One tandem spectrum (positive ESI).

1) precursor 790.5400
55.055 4
67.055 5 C5H7+
79.055 4
83.086 16 C6H11+
86.097 17 C5H12N+
91.055 4 C7H7+
93.070 4 C7H9+
100.112 81 C6H14N+
101.116 5
125.000 10 C2H6O4P+
128.070 3
184.073 100 C5H15NO4P+
185.076 15
186.077 4
306.278 4
308.294 82
309.297 9
385.273 15 C18H42O6P+
Assignment: The ion is C45H77NO8P+. (p = 0.98). Retention time: 16.4 min.

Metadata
Organism or sample type: Homo sapiens
Mass spectrometer: Q-Exactive MS
Study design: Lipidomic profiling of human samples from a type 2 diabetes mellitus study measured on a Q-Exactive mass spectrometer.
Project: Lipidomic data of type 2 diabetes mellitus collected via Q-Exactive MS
